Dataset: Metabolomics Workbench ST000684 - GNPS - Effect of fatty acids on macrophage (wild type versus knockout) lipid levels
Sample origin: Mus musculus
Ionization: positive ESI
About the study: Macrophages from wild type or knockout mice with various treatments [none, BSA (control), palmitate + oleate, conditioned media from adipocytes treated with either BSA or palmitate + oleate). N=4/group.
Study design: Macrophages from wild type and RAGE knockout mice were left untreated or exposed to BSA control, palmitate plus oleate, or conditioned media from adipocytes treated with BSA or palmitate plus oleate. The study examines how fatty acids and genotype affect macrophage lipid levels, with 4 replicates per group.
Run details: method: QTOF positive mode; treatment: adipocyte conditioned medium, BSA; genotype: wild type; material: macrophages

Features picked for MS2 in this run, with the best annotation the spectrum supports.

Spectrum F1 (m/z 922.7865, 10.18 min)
strong (>30%): 922.787 [C59H104NO6+ (precursor)]
medium (5-30%): 549.488 [C35H65O4+] 575.504 [C37H67O4+] 601.519 [C39H69O4+] 603.534 [C39H71O4+] 623.504 [C41H67O4+] 625.519 [C41H69O4+] 649.520 [C43H69O4+] 651.536 [C43H71O4+] 905.763 [C59H101O6+ (NH3 lost)]
weak (<5%): 295.242 [C22H31+] 311.255 313.255 339.283 577.518 [C37H69O4+] 840.712 [C53H94NO6+ (C6H10 lost)] 887.751 [C59H99O5+ (H2O + NH3 lost)] 919.843
Call: triacylglycerol; TG 56:7; C59H100O6; [M+NH4]+.

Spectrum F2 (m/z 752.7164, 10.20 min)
strong (>30%): 479.445 [C31H59O3+] 481.461 [C31H61O3+] 507.477 [C33H63O3+] 752.713 [C47H94NO5+ (precursor)]
medium (5-30%): 361.279 364.259 493.426 509.480 509.500 549.489 611.545 735.693
weak (<5%): 88.114 392.305 521.447 535.518 735.661 735.735
Call: Ion formula probably C47H94NO5+.

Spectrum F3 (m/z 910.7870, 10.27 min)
strong (>30%): 910.789 [C58H104NO6+ (precursor)]
medium (5-30%): 563.506 589.519 [C38H69O4+] 625.519 [C41H69O4+] 637.518 [C42H69O4+] 828.714 [C53H96O6+•] 893.761 [C58H101O6+ (NH3 lost)]
weak (<5%): 313.259 537.492 565.520 [C36H69O4+] 577.518 [C37H69O4+] 591.537 611.506 [C40H67O4+] 623.502 [C41H67O4+] 637.574 [C40H77O5+] 639.542 651.541 [C39H73NO6+•] 875.808
Call: The ion is C58H104NO6+. Likely class: Glycerolipids. (p = 1.00)

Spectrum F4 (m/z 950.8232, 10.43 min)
strong (>30%): 950.819 [C61H108NO6+ (precursor)]
medium (5-30%): 577.521 603.537 649.520 [C43H69O4+] 651.536 [C43H71O4+] 677.552 [C45H73O4+] 933.794 [C61H105O6+ (NH3 lost)]
weak (<5%): 313.258 339.271 341.305 [C21H41O3+] 601.522 605.550 [C39H73O4+] 625.517 [C41H69O4+] 627.533 [C41H71O4+] 629.550 [C41H73O4+] 653.550 [C43H73O4+] 679.563 [C45H75O4+] 868.746 [C56H100O6+•]
Call: The ion is C61H108NO6+. Likely class: Glycerolipids. (p = 1.00)

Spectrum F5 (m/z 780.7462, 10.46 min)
strong (>30%): 507.477 [C33H63O3+] 509.494 [C33H65O3+] 535.509 [C35H67O3+] 780.745 [C49H98NO5+ (precursor)]
medium (5-30%): 521.457 537.526 [C35H69O3+] 763.719 [C49H95O5+ (NH3 lost)]
weak (<5%): 481.464 [C31H61O3+] 523.474 549.491
Call: C49H98NO5+; most likely C49H94O5 as [M+NH4]+. No structure assigned. Likely class: Glycerolipids. (p = 0.99)

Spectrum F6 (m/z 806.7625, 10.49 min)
strong (>30%): 535.511 [C35H67O3+] 806.760 [C51H100NO5+ (precursor)]
medium (5-30%): 533.494 [C35H65O3+] 547.473 549.487 [C35H65O4+] 561.525 [C37H69O3+] 789.737 [C51H97O5+ (NH3 lost)]
weak (<5%): 507.477 [C33H63O3+] 509.493 [C33H65O3+] 521.460 563.543 [C37H71O3+]
Call: Ion formula probably C51H100NO5+.

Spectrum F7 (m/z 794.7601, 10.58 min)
strong (>30%): 521.494 [C34H65O3+] 523.507 [C34H67O3+] 535.507 [C35H67O3+] 549.520 [C36H69O3+] 794.760 [C50H100NO5+ (precursor)]
medium (5-30%): 495.480 [C32H63O3+] 509.494 [C33H65O3+] 537.527 [C35H69O3+] 777.738 [C50H97O5+ (NH3 lost)]
Call: C50H100NO5+; most likely C50H96O5 as [M+NH4]+. No structure assigned. Likely class: Glycerolipids. (p = 0.98)

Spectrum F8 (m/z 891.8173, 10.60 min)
strong (>30%): 891.818 [C55H107N2O6+ (precursor)]
medium (5-30%): 591.536 [C38H71O4+] 592.541 603.537 [C39H71O4+] 604.540 618.556
weak (<5%): 59.063 563.529 564.509 576.510 577.522 [C37H69O4+] 578.525 606.555 617.552 [C40H73O4+] 619.566 620.573 632.578 874.802
Call: Best formula C55H103NO6 as [M+NH4]+; not identified further.

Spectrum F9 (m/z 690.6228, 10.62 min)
strong (>30%): 369.350 [C27H45+] 690.624 [C47H80NO2+ (precursor)]
medium (5-30%): 301.143 413.269 575.504 [C40H65NO+•]
weak (<5%): 161.132 175.150 549.469 549.491
Call: CE 20:4, C47H76O2, [M+NH4]+; cholesteryl ester by its class-specific fragments.

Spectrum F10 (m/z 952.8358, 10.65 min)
strong (>30%): 952.836 [C61H110NO6+ (precursor)]
medium (5-30%): 579.534 [C37H71O4+] 605.549 [C39H73O4+] 651.537 [C43H71O4+] 653.550 [C43H73O4+] 935.801 [C61H107O6+ (NH3 lost)]
weak (<5%): 313.254 [C22H33O+] 339.279 341.305 [C21H41O3+] 607.565 [C39H75O4+] 625.523 [C41H69O4+] 627.533 [C41H71O4+] 631.568 [C41H75O4+] 647.955 679.568 [C45H75O4+] 845.543 870.765 [C59H100NO3+ (C2H10O3 lost)] 949.778
Call: The ion is C61H110NO6+. Likely class: Glycerolipids. (p = 0.99)

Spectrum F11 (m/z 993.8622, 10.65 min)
strong (>30%): 993.863 [C63H113N2O6+ (precursor)]
medium (5-30%): 908.780 [C62H102NO3+ (CH11NO3 lost)]
weak (<5%): 59.062 617.538 [C42H69N2O+] 646.581 652.545 680.571 693.584 [C46H77O4+] 694.561 [C44H74N2O4+•] 694.581 [C45H76NO4+] 708.594 [C46H78NO4+] 721.613 813.729 [C53H97O5+] 933.784 [C61H105O6+ (C2H8N2 lost)] 935.797 [C60H105NO6+•] 975.956 976.841 976.877
Call: The ion is C63H113N2O6+. This ion alone may not settle the call. (p = 0.95)

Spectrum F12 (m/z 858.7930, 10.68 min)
strong (>30%): 537.525 [C35H69O3+] 585.526 [C39H69O3+]
medium (5-30%): 287.237 [C20H31O+] 599.504 601.518 [C39H69O4+] 841.766 [C55H101O5+ (NH3 lost)]
weak (<5%): 269.226 313.273 535.508 575.502
Call: Ion formula probably C55H104NO5+.

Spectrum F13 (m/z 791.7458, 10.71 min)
strong (>30%): 535.510 [C35H67O3+] 537.526 [C35H69O3+] 606.549 791.755 [C51H99O5+ (precursor)]
medium (5-30%): 509.494 [C33H65O3+] 549.489 [C35H65O4+] 551.515 563.535 [C37H71O3+] 605.551 [C39H73O4+] 774.788 774.821
weak (<5%): 523.486 551.492 607.559 733.541 733.587 756.747 756.800
Call: C51H99O5+; most likely C51H98O5 as [M+H]+. No structure assigned. Likely class: Glycerolipids. (p = 0.96)

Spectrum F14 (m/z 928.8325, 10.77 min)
strong (>30%): 607.569 928.836 [C59H110NO6+ (precursor)]
medium (5-30%): 287.238 [C20H31O+] 627.538 [C41H71O4+] 911.815
weak (<5%): 203.179 [C15H23+] 269.228 [C20H29+] 341.307 579.536 [C37H71O4+] 605.557 629.557 655.568 [C43H75O4+]
Call: The ion is C59H110NO6+. Likely class: Glycerolipids. (p = 0.99)

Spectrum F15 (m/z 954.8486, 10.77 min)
strong (>30%): 954.852 [C61H112NO6+ (precursor)]
medium (5-30%): 605.553 607.568 [C39H75O4+] 633.584 653.553 [C43H73O4+] 655.570 [C43H75O4+] 937.826 [C61H109O6+ (NH3 lost)]
weak (<5%): 203.180 269.229 287.237 [C20H31O+] 313.255 315.270 [C22H35O+] 341.304 [C21H41O3+] 579.531 [C37H71O4+] 625.522 [C41H69O4+] 627.535 [C41H71O4+] 681.584 [C45H77O4+] 919.819
Call: The ion is C61H112NO6+. Likely class: Glycerolipids. (p = 1.00)

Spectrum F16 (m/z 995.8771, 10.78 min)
strong (>30%): 910.790 [C58H104NO6+ (C5H11N lost)] 995.880 [C63H115N2O6+ (precursor)]
weak (<5%): 59.064 618.556 681.594 696.612 883.776 883.809 911.788 913.803 935.690 935.774 935.818 [C60H107N2O5+ (C3H8O lost)] 937.821 [C61H109O6+ (C2H6N2 lost)] 959.772 959.824 978.853 978.889
Call: The ion is C63H115N2O6+. This ion alone may not settle the call. (p = 0.96)

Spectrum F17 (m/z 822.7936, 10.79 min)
strong (>30%): 549.524 [C36H69O3+] 563.537 [C37H71O3+] 822.790 [C52H104NO5+ (precursor)]
medium (5-30%): 523.509 [C34H67O3+] 537.521 [C35H69O3+] 551.534 577.526 805.759 [C52H101O5+ (NH3 lost)]
weak (<5%): 521.495 535.504 [C35H67O3+]
Call: Ion formula probably C52H104NO5+.

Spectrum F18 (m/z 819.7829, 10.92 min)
strong (>30%): 537.524 [C35H69O3+] 563.539 [C37H71O3+] 819.775 [C53H103O5+ (precursor)]
medium (5-30%): 551.503 [C35H67O4+] 565.553 [C37H73O3+] 577.523 [C37H69O4+]
weak (<5%): 535.513 549.487 591.565 802.842
Call: C53H103O5+; most likely C53H102O5 as [M+H]+. No structure assigned. Likely class: Glycerolipids. (p = 0.98)

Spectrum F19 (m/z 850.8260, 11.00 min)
strong (>30%): 551.537 [C36H71O3+] 563.537 [C37H71O3+] 577.554 [C38H73O3+] 850.816 [C54H108NO5+ (precursor)]
medium (5-30%): 537.523 [C35H69O3+] 549.523 [C36H69O3+] 565.544 579.561 591.568 [C39H75O3+] 833.796 [C54H105O5+ (NH3 lost)]
weak (<5%): 523.512 [C34H67O3+] 605.546 605.576 815.667
Call: Ion formula probably C54H108NO5+.

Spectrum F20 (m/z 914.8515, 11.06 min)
strong (>30%): 565.555 [C37H73O3+] 897.829 [C59H109O5+ (NH3 lost)] 914.853 [C59H112NO5+ (precursor)]
medium (5-30%): 537.520 [C35H69O3+] 613.555 [C41H73O3+] 641.587 [C43H77O3+] 655.567
weak (<5%): 297.255 315.268 [C22H35O+] 563.541 [C37H71O3+] 591.571 [C39H75O3+] 615.571 627.541 628.540 629.546 [C41H73O4+] 657.583 [C43H77O4+] 881.885
Call: Ion formula probably C59H112NO5+.

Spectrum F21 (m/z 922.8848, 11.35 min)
strong (>30%): 922.882 [C58H116NO6+ (precursor)]
medium (5-30%): 537.487 [C34H65O4+] 649.612 [C42H81O4+] 663.631 [C43H83O4+] 677.644 [C44H85O4+]
weak (<5%): 509.463 523.472 [C33H63O4+] 551.503 [C35H67O4+] 565.516 [C36H69O4+] 579.536 607.567 [C39H75O4+] 621.585 [C40H77O4+] 635.597 [C41H79O4+] 651.607 691.663 887.711
Call: Level 3: TG 55:0 | C58H112O6 | [M+NH4]+.

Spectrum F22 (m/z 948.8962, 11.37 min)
strong (>30%): 948.894 [C60H118NO6+ (precursor)]
medium (5-30%): 563.503 [C36H67O4+] 649.611 [C42H81O4+] 675.628 [C44H83O4+] 677.645 [C44H85O4+]
weak (<5%): 535.471 [C34H63O4+] 549.488 [C35H65O4+] 551.498 577.520 [C37H69O4+] 591.541 647.598 [C42H79O4+] 661.610 [C43H81O4+] 663.625 [C43H83O4+] 689.646 [C45H85O4+] 691.660 [C45H87O4+] 703.661 [C46H87O4+] 931.874
Call: [M+NH4]+ of TG 57:1, C60H114O6 (rule-based lipid annotation).
